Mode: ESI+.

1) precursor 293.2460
- 57.0704:233 [C4H9+]
- 67.0547:326 [C5H7+]
- 69.0704:218 [C5H9+]
- 71.0859:231 [C5H11+]
- 81.0701:704 [C6H9+]
- 83.0858:187 [C6H11+]
- 85.0649:91 [C5H9O+]
- 85.1014:183 [C6H13+]
- 93.0700:114 [C7H9+]
- 95.0856:999 [C7H11+]
- 97.1013:146 [C7H13+]
- 101.0597:651 [C5H9O2+]
- 107.0856:168 [C8H11+]
- 109.1011:789 [C8H13+]
- 113.0960:89 [C7H13O+]
- 121.1009:274 [C9H13+]
- 123.1164:327 [C9H15+]
- 133.1010:94 [C10H13+]
- 135.1163:233 [C10H15+]
- 137.1325:131 [C10H17+]
- 139.1110:92 [C9H15O+]
- 147.1160:126 [C11H15+]
- 149.0227:997
- 149.1320:157 [C11H17+]
- 175.1475:93 [C13H19+]
- 257.2259:109 [C19H29+]
- 275.2363:263 [C19H31O+]
- 293.2472:546 [C19H33O2+ (precursor)]
Result: Composition C19H33O2+; not identified further. Confidence 1.00. Eluted at 1437 s.

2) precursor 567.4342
- 67.0547:31
- 70.0655:294 [C4H8N+]
- 81.0703:22
- 95.0856:40
- 97.1011:25
- 109.1010:28
- 115.0864:999 [C5H11N2O+]
- 116.0705:59 [C5H10NO2+]
- 133.0964:31
- 141.0654:29
- 159.0758:27
- 184.0725:48
- 249.1577:34
- 267.1691:131 [C14H23N2O3+]
- 268.1535:25
- 277.1898:25
- 285.1793:32
- 295.2003:67 [C16H27N2O3+]
- 313.2097:30
- 331.2734:27
- 349.2835:59 [C21H37N2O2+]
- 350.2672:29
- 367.2940:45 [C21H39N2O3+]
- 377.3139:42
- 378.2981:25
- 395.3255:24
- 549.4228:45
- 567.4302:48 [C32H59N2O6+ (precursor)]
Result: C32H59N2O6+; most likely C32H58N2O6 as [M+H]+. No structure assigned. Class: Carboxylic acids and derivatives. Confidence 0.95. Eluted at 1438 s.

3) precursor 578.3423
- 57.0704:21
- 67.0546:45 [C5H7+]
- 69.0702:58 [C5H9+]
- 79.0545:20
- 81.0701:681 [C6H9+]
- 83.0857:59 [C6H11+]
- 95.0857:62 [C7H11+]
- 97.1012:94 [C7H13+]
- 99.0804:85 [C6H11O+]
- 109.0647:39
- 109.1010:42 [C8H13+]
- 111.1169:24
- 121.1009:68 [C9H13+]
- 123.1164:56 [C9H15+]
- 127.0749:229 [C7H11O2+]
- 135.1162:69 [C10H15+]
- 137.1318:39
- 139.1115:25
- 145.0853:42 [C7H13O3+]
- 149.1317:39
- 184.0726:410 [C5H15NO4P+]
- 201.1112:21
- 219.2096:55 [C16H27+]
- 237.2203:132 [C16H29O+]
- 280.2619:34
- 311.2563:58 [C19H35O3+]
- 419.3146:23
- 437.3243:999 [C26H45O5+]
Result: Composition C28H53NO9P+; not identified further. Class: Glycerophospholipids. Confidence 0.94. Eluted at 1441 s.

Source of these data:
Organism or sample type: Pseudovibrio ascidiaceicola
Acquired on: Q Exactive Plus
Preparation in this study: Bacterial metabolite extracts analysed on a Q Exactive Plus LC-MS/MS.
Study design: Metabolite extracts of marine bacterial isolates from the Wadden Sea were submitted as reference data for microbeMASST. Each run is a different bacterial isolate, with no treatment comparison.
Setting: Wadden Sea isolate
Material: bacterial metabolite extract
Title: microbeMASST submission MPI Bremen
Tags: Bacteria, Metabolite extract
MassIVE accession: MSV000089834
